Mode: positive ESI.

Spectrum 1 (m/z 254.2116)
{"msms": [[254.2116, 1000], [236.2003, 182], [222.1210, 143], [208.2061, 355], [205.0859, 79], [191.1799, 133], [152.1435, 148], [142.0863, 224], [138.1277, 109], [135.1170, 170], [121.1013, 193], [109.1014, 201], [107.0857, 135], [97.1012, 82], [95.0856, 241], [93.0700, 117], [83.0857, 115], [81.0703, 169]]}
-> The ion is C15H28NO2+. Confidence 1.00. Eluted at 8.7 min.
Assigned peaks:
  81.0703: C6H9+ (C9H19NO2 lost)
  83.0857: C6H11+ (C9H17NO2 lost)
  93.0700: C7H9+ (C8H19NO2 lost)
  95.0856: C7H11+ (C8H17NO2 lost)
  97.1012: C7H13+ (C8H15NO2 lost)
  107.0857: C8H11+ (C7H17NO2 lost)
  109.1014: C8H13+ (C7H15NO2 lost)
  121.1013: C9H13+ (C6H15NO2 lost)
  135.1170: C10H15+ (C5H13NO2 lost)
  152.1435: C10H18N+ (C5H10O2 lost)
  191.1799: C14H23+ (CH5NO2 lost)
  208.2061: C14H26N+ (CH2O2 lost)
  236.2003: C15H26NO+ (H2O lost)
  254.2116: C15H28NO2+ (precursor)

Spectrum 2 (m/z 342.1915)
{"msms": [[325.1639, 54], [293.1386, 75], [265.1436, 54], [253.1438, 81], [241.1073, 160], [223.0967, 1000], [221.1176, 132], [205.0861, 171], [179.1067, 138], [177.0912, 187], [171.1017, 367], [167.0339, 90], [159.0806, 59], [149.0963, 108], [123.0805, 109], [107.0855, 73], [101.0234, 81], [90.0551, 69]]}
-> The ion is C17H28NO6+. Confidence 1.00. Eluted at 8.7 min.
Assigned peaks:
  101.0234: C4H5O3+
  107.0855: C8H11+
  123.0805: C8H11O+
  149.0963: C10H13O+ (C7H15NO5 lost)
  159.0806: C11H11O+ (C6H17NO5 lost)
  167.0339: C8H7O4+ (C9H21NO2 lost)
  171.1017: C9H15O3+ (C8H13NO3 lost)
  177.0912: C11H13O2+ (C6H15NO4 lost)
  179.1067: C11H15O2+ (C6H13NO4 lost)
  221.1176: C13H17O3+ (C4H11NO3 lost)
  223.0967: C12H15O4+ (C5H13NO2 lost)
  241.1073: C12H17O5+ (C5H11NO lost)
  253.1438: C14H21O4+ (C3H7NO2 lost)
  265.1436: C15H21O4+ (C2H7NO2 lost)
  293.1386: C16H21O5+ (CH7NO lost)

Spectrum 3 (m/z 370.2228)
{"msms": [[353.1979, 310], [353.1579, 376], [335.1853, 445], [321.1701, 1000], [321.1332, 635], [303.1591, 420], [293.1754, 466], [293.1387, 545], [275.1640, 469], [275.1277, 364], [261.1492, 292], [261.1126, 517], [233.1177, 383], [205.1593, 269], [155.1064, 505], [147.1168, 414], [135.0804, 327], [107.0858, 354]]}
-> C19H32NO6+; most likely C19H28O6 as [M+NH4]+. No structure assigned. Confidence 0.97. Eluted at 8.7 min.
Assigned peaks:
  107.0858: C8H11+
  135.0804: C9H11O+
  147.1168: C11H15+
  155.1064: C9H15O2+
  205.1593: C14H21O+ (C5H11NO5 lost)
  261.1492: C16H21O3+ (C3H11NO3 lost)
  275.1277: C16H19O4+ (C3H13NO2 lost)
  275.1640: C17H23O3+ (C2H9NO3 lost)
  293.1387: C16H21O5+ (C3H11NO lost)
  293.1754: C17H25O4+ (C2H7NO2 lost)
  303.1591: C18H23O4+ (CH9NO2 lost)
  321.1701: C18H25O5+ (CH7NO lost)
  335.1853: C19H27O5+ (H2O + NH3 lost)

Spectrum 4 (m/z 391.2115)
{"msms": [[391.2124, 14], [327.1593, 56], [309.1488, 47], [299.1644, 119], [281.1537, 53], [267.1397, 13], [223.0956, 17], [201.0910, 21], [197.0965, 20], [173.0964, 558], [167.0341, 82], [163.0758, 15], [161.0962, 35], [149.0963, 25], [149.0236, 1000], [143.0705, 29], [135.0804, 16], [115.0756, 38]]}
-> C22H31O6+; most likely C22H30O6 as [M+H]+. No structure assigned. Confidence 0.95. Eluted at 8.8 min.
Assigned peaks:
  149.0236: C8H5O3+
  167.0341: C8H7O4+
  173.0964: C12H13O+
  281.1537: C19H21O2+ (C3H10O4 lost)
  299.1644: C19H23O3+ (C3H8O3 lost)
  309.1488: C20H21O3+ (C2H10O3 lost)
  327.1593: C20H23O4+ (C2H8O2 lost)
  391.2124: C22H31O6+ (precursor)

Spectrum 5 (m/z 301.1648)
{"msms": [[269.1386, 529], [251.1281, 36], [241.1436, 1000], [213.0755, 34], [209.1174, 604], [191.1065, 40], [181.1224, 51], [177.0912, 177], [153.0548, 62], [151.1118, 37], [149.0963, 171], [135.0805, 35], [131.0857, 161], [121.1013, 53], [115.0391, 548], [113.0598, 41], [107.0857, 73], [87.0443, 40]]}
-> C15H25O6+; most likely C15H24O6 as [M+H]+. No structure assigned. Confidence 0.98. Eluted at 8.8 min.
Assigned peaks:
  87.0443: C4H7O2+
  107.0857: C8H11+ (C7H14O6 lost)
  113.0598: C6H9O2+ (C9H16O4 lost)
  115.0391: C5H7O3+ (C10H18O3 lost)
  121.1013: C9H13+ (C6H12O6 lost)
  131.0857: C10H11+ (C5H14O6 lost)
  149.0963: C10H13O+ (C5H12O5 lost)
  153.0548: C8H9O3+ (C7H16O3 lost)
  181.1224: C11H17O2+ (C4H8O4 lost)
  209.1174: C12H17O3+ (C3H8O3 lost)
  241.1436: C13H21O4+ (C2H4O2 lost)
  269.1386: C14H21O5+ (CH4O lost)

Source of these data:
Source given for the study: Ocean Environmental Samples
Mass spectrometer: Q Exactive
Study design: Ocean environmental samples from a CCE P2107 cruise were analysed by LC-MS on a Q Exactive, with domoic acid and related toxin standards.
Setting: ocean, CCE P2107 cruise
Method: Q Exactive
Study: 220420 CCEP2107JA EnvMetabOrbi
